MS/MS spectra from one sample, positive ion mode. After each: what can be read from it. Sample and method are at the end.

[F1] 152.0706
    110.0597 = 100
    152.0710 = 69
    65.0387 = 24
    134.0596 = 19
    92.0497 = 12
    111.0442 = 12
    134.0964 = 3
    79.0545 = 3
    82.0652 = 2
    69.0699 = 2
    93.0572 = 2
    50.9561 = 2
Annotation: C8H9NO2, seen as [M+H]+. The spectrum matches Acetaminophen, CC(=O)Nc1ccc(O)cc1 (MSI level 2). The isomer 2-Acetamidophenol (CC(=O)Nc1ccccc1O) fits about as well. RT 4.3 min.
Annotated peaks: 152.0710: C8H10NO2+ precursor | 134.0596: C8H8NO+ loss of H2O | 111.0442: C6H7O2+ loss of C2H3N | 110.0597: C6H8NO+ loss of C2H2O | 92.0497: C6H6N+ loss of C2H4O2 | 82.0652: C5H8N+ loss of C3H2O2 | 65.0387: C5H5+ loss of C3H5NO2

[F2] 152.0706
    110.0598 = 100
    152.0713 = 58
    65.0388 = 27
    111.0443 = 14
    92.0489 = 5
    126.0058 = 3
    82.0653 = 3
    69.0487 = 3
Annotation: [M+H]+ of Acetaminophen (C8H9NO2); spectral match. CC(=O)Nc1ccc(O)cc1 Alternative with the same formula: 2-Acetamidophenol (CC(=O)Nc1ccccc1O). RT 0.4 min.
Annotated peaks: 152.0713: C8H10NO2+ precursor | 111.0443: C6H7O2+ loss of C2H3N | 110.0598: C6H8NO+ loss of C2H2O | 92.0489: C6H6N+ loss of C2H4O2 | 82.0653: C5H8N+ loss of C3H2O2 | 65.0388: C5H5+ loss of C3H5NO2

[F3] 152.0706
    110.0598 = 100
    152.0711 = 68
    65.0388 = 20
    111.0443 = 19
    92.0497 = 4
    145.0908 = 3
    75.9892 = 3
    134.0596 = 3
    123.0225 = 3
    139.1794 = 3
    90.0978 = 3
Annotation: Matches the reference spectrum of Acetaminophen. Formula C8H9NO2, ion [M+H]+, structure C(C)(=O)Nc1ccc(O)cc1. The spectrum does not separate it from 3-Acetamidophenol (CC(=O)Nc1cccc(O)c1). Class: Benzenoids / Phenols. RT 1.2 min.
Annotated peaks: 152.0711: C8H10NO2+ precursor | 134.0596: C8H8NO+ loss of H2O | 111.0443: C6H7O2+ loss of C2H3N | 110.0598: C6H8NO+ loss of C2H2O | 92.0497: C6H6N+ loss of C2H4O2 | 65.0388: C5H5+ loss of C3H5NO2

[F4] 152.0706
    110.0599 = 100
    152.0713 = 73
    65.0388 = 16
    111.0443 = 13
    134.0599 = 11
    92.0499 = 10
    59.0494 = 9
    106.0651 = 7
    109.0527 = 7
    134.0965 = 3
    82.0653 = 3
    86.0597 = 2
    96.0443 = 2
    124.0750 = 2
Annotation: C8H9NO2, seen as [M+H]+. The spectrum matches Acetaminophen, CC(=O)Nc1ccc(O)cc1 (MSI level 2). Alternative with the same formula: 2-Acetamidophenol (CC(=O)Nc1ccccc1O). Belongs to Phenols. RT 5.2 min.
Annotated peaks: 152.0713: C8H10NO2+ precursor | 134.0599: C8H8NO+ loss of H2O | 111.0443: C6H7O2+ loss of C2H3N | 110.0599: C6H8NO+ loss of C2H2O | 92.0499: C6H6N+ loss of C2H4O2 | 82.0653: C5H8N+ loss of C3H2O2 | 65.0388: C5H5+ loss of C3H5NO2 | 59.0494: C3H7O+ loss of C5H3NO

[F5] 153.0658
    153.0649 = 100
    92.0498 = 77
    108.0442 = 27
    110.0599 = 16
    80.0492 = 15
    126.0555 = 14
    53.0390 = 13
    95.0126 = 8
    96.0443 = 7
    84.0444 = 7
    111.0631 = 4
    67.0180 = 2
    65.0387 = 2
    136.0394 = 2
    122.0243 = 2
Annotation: Level 3: C7H8N2O2 | [M+H]+ | Cn1ccc(=O)c(C(=N)O)c1 or isomer. RT 5.5 min.
Annotated peaks: 153.0649: C7H9N2O2+ precursor | 136.0394: C7H6NO2+ loss of NH3 | 108.0442: C6H6NO+ loss of CH3NO | 95.0126: C5H3O2+ loss of C2H6N2 | 92.0498: C6H6N+ loss of CH3NO2 | 84.0444: C4H6NO+ loss of C3H3NO | 80.0492: C5H6N+ loss of C2H3NO2 | 67.0180: C4H3O+ loss of C3H6N2O | 53.0390: C4H5+ loss of C3H4N2O2

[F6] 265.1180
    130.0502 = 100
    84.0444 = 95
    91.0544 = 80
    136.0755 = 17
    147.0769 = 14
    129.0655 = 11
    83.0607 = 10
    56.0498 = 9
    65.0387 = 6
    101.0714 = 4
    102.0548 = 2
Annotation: C13H16N2O4, seen as [M+H]+. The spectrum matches Phenylacetylglutamine, c1ccccc1CC(=O)NC(CCC(N)=O)C(=O)O (MSI level 2). Isomers are not excluded. RT 5.2 min.
Annotated peaks: 147.0769: C5H11N2O3+ from *NC(CCC(N)=O)C(=O)O | 136.0755: C8H10NO+ from *NC(=O)Cc1ccccc1 | 130.0502: C5H8NO3+ from *C(CCC(N)=O)C(=O)O | 129.0655: C5H9N2O2+ loss of C8H8O2 | 102.0548: C4H8NO2+ loss of C9H9NO2 | 101.0714: C4H9N2O+ loss of C9H8O3 | 91.0544: C7H7+ benzyl/tropylium | 84.0444: C4H6NO+ loss of C9H11NO3 | 83.0607: C4H7N2+ loss of C9H10O4 | 65.0387: C5H5+ | 56.0498: C3H6N+

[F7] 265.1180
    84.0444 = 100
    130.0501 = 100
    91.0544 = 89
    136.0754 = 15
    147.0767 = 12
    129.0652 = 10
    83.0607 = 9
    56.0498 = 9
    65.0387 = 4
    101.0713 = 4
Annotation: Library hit: Phenylacetylglutamine; C13H16N2O4; [M+H]+; NC(=O)CCC(NC(=O)Cc1ccccc1)C(=O)O. RT 5.5 min.
Annotated peaks: 147.0767: C5H11N2O3+ from *NC(CCC(N)=O)C(=O)O | 136.0754: C8H10NO+ from *NC(=O)Cc1ccccc1 | 130.0501: C5H8NO3+ from *C(CCC(N)=O)C(=O)O | 129.0652: C5H9N2O2+ loss of C8H8O2 | 101.0713: C4H9N2O+ loss of C9H8O3 | 91.0544: C7H7+ benzyl/tropylium | 84.0444: C4H6NO+ loss of C9H11NO3 | 83.0607: C4H7N2+ loss of C9H10O4 | 56.0498: C3H6N+

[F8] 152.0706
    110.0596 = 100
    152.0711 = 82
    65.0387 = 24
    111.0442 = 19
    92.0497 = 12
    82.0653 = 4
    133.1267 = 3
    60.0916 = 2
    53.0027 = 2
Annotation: [M+H]+ of Acetaminophen (C8H9NO2); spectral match. CC(=O)Nc1ccc(O)cc1 The isomer 2-Acetamidophenol (CC(=O)Nc1ccccc1O) fits about as well. RT 0.9 min.
Annotated peaks: 152.0711: C8H10NO2+ precursor | 111.0442: C6H7O2+ loss of C2H3N | 110.0596: C6H8NO+ loss of C2H2O | 92.0497: C6H6N+ loss of C2H4O2 | 82.0653: C5H8N+ loss of C3H2O2 | 65.0387: C5H5+ loss of C3H5NO2

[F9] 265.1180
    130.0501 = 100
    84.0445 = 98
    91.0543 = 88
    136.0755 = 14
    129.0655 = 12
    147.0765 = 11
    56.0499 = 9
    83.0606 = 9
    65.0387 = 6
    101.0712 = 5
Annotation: [M+H]+, C13H16N2O4, NC(=O)CCC(NC(=O)Cc1ccccc1)C(=O)O, Phenylacetylglutamine [level 2] Regioisomers cannot be ruled out by MS2. RT 4.7 min.
Annotated peaks: 147.0765: C5H11N2O3+ from *NC(CCC(N)=O)C(=O)O | 136.0755: C8H10NO+ from *NC(=O)Cc1ccccc1 | 130.0501: C5H8NO3+ from *C(CCC(N)=O)C(=O)O | 129.0655: C5H9N2O2+ loss of C8H8O2 | 101.0712: C4H9N2O+ loss of C9H8O3 | 91.0543: C7H7+ benzyl/tropylium | 84.0445: C4H6NO+ loss of C9H11NO3 | 83.0606: C4H7N2+ loss of C9H10O4 | 56.0499: C3H6N+

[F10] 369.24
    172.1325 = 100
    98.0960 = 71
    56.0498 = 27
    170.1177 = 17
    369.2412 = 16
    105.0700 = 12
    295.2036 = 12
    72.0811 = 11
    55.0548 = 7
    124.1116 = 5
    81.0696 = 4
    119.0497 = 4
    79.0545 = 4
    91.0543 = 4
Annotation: [M+H]+, C19H32N2O5, C1C2CCCCC2N(C(=O)C(C)NC(CCC)C(=O)OCC)C1C(=O)O, Perindopril [level 2] No standard was run, so an isomer is possible. RT 3.9 min.
Annotated peaks: 369.2412: C19H33N2O5+ precursor | 172.1325: C9H18NO2+ loss of C10H15NO3 | 170.1177: C9H16NO2+ loss of C10H17NO3 | 124.1116: C8H14N+ | 98.0960: C6H12N+ | 81.0696: C6H9+ | 72.0811: C4H10N+ | 56.0498: C3H6N+ | 55.0548: C4H7+

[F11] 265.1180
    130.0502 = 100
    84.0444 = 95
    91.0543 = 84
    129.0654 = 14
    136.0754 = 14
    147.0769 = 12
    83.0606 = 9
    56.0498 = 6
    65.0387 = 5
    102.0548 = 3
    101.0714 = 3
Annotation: [M+H]+ of Phenylacetylglutamine (C13H16N2O4); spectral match. NC(=O)CCC(NC(=O)Cc1ccccc1)C(=O)O. RT 4.9 min.
Annotated peaks: 147.0769: C5H11N2O3+ from *NC(CCC(N)=O)C(=O)O | 136.0754: C8H10NO+ from *NC(=O)Cc1ccccc1 | 130.0502: C5H8NO3+ from *C(CCC(N)=O)C(=O)O | 129.0654: C5H9N2O2+ loss of C8H8O2 | 102.0548: C4H8NO2+ loss of C9H9NO2 | 101.0714: C4H9N2O+ loss of C9H8O3 | 91.0543: C7H7+ benzyl/tropylium | 84.0444: C4H6NO+ loss of C9H11NO3 | 83.0606: C4H7N2+ loss of C9H10O4 | 56.0498: C3H6N+

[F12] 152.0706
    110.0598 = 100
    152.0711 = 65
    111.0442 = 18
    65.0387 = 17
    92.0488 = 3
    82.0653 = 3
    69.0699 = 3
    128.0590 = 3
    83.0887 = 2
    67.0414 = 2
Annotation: [M+H]+ of Acetaminophen (C8H9NO2); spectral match. CC(=O)Nc1ccc(O)cc1 Alternative with the same formula: 3-Acetamidophenol (CC(=O)Nc1cccc(O)c1). RT 1.7 min.
Annotated peaks: 152.0711: C8H10NO2+ precursor | 111.0442: C6H7O2+ loss of C2H3N | 110.0598: C6H8NO+ loss of C2H2O | 92.0488: C6H6N+ loss of C2H4O2 | 82.0653: C5H8N+ loss of C3H2O2 | 65.0387: C5H5+ loss of C3H5NO2

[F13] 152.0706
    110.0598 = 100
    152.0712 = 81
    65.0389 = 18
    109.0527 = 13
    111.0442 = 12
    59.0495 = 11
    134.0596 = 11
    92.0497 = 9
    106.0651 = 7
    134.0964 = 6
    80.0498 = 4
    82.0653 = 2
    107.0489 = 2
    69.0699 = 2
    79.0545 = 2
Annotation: C8H9NO2, [M+H]+: Acetaminophen or an isomer (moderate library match). CC(=O)Nc1ccc(O)cc1 Could also be 2-Acetamidophenol (CC(=O)Nc1ccccc1O). Compound class: Benzenoids > Phenols. RT 5.0 min.
Annotated peaks: 152.0712: C8H10NO2+ precursor | 134.0596: C8H8NO+ loss of H2O | 111.0442: C6H7O2+ loss of C2H3N | 110.0598: C6H8NO+ loss of C2H2O | 109.0527: C6H7NO+• | 92.0497: C6H6N+ loss of C2H4O2 | 82.0653: C5H8N+ loss of C3H2O2 | 65.0389: C5H5+ loss of C3H5NO2 | 59.0495: C3H7O+ loss of C5H3NO

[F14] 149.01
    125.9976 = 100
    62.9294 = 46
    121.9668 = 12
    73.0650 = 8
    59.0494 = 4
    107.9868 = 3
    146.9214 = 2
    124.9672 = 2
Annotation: Not annotated. RT 5.6 min.

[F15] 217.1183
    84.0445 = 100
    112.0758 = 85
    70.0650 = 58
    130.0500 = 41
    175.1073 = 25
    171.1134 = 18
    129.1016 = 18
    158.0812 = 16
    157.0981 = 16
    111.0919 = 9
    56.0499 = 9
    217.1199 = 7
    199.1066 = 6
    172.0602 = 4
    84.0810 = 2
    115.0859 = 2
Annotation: Best formula C9H16N2O4 as [M+H]+; not identified further. RT 5.8 min.
Annotated peaks: 217.1199: C9H17N2O4+ precursor | 175.1073: C7H15N2O3+ loss of C2H2O | 172.0602: C7H10NO4+ loss of C2H7N | 171.1134: C8H15N2O2+ loss of CH2O2 | 158.0812: C7H12NO3+ loss of C2H5NO | 157.0981: C7H13N2O2+ loss of C2H4O2 | 130.0500: C5H8NO3+ loss of C4H9NO | 129.1016: C6H13N2O+ loss of C3H4O3 | 112.0758: C6H10NO+ loss of C3H7NO3 | 111.0919: C6H11N2+ loss of C3H6O4 | 84.0445: C4H6NO+ loss of C5H11NO3 | 70.0650: C4H8N+ loss of C5H9NO4 | 56.0499: C3H6N+ loss of C6H11NO4

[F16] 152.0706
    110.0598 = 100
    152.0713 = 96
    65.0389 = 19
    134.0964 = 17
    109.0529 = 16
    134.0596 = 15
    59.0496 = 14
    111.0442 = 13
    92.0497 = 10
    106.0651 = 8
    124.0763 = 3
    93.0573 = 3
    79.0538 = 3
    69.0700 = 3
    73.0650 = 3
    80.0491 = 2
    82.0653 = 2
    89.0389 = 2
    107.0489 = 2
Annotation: [M+H]+ of C8H9NO2. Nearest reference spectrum Acetaminophen, CC(=O)Nc1ccc(O)cc1; the fit is partial, so an isomer is as likely. The isomer 2-Acetamidophenol (CC(=O)Nc1ccccc1O) fits about as well. (Benzenoids > Phenols). RT 4.7 min.
Annotated peaks: 152.0713: C8H10NO2+ precursor | 134.0596: C8H8NO+ loss of H2O | 111.0442: C6H7O2+ loss of C2H3N | 110.0598: C6H8NO+ loss of C2H2O | 109.0529: C6H7NO+• | 92.0497: C6H6N+ loss of C2H4O2 | 82.0653: C5H8N+ loss of C3H2O2 | 65.0389: C5H5+ loss of C3H5NO2 | 59.0496: C3H7O+ loss of C5H3NO

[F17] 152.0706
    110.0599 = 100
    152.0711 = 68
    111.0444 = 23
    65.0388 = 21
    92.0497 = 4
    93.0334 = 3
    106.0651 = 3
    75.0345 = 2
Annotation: [M+H]+, C8H9NO2, CC(=O)Nc1ccc(O)cc1, Acetaminophen [level 2] Could also be 2-Acetamidophenol (CC(=O)Nc1ccccc1O). Compound class: Phenols. RT 2.5 min.
Annotated peaks: 152.0711: C8H10NO2+ precursor | 111.0444: C6H7O2+ loss of C2H3N | 110.0599: C6H8NO+ loss of C2H2O | 93.0334: C6H5O+ loss of C2H5NO | 92.0497: C6H6N+ loss of C2H4O2 | 65.0388: C5H5+ loss of C3H5NO2

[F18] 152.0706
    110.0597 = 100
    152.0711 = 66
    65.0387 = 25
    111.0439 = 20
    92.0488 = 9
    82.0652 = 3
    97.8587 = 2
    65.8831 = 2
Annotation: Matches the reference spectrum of Acetaminophen. Formula C8H9NO2, ion [M+H]+, structure CC(=O)Nc1ccc(O)cc1. Alternative with the same formula: 2-Acetamidophenol (CC(=O)Nc1ccccc1O). Belongs to Benzenoids / Phenols. RT 2.7 min.
Annotated peaks: 152.0711: C8H10NO2+ precursor | 111.0439: C6H7O2+ loss of C2H3N | 110.0597: C6H8NO+ loss of C2H2O | 92.0488: C6H6N+ loss of C2H4O2 | 82.0652: C5H8N+ loss of C3H2O2 | 65.0387: C5H5+ loss of C3H5NO2

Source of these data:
Source: Homo sapiens
Instrument: Q Exactive
Study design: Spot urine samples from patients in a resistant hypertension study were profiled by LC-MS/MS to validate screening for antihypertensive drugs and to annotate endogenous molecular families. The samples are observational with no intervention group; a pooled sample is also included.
Sample metadata: method: pHILIC, Q Exactive, positive mode MS/MS; extract: chloroform/methanol/water (1:3:1); clinical group: resistant hypertension patients; smoking: NonSmoker; material: urine
Title: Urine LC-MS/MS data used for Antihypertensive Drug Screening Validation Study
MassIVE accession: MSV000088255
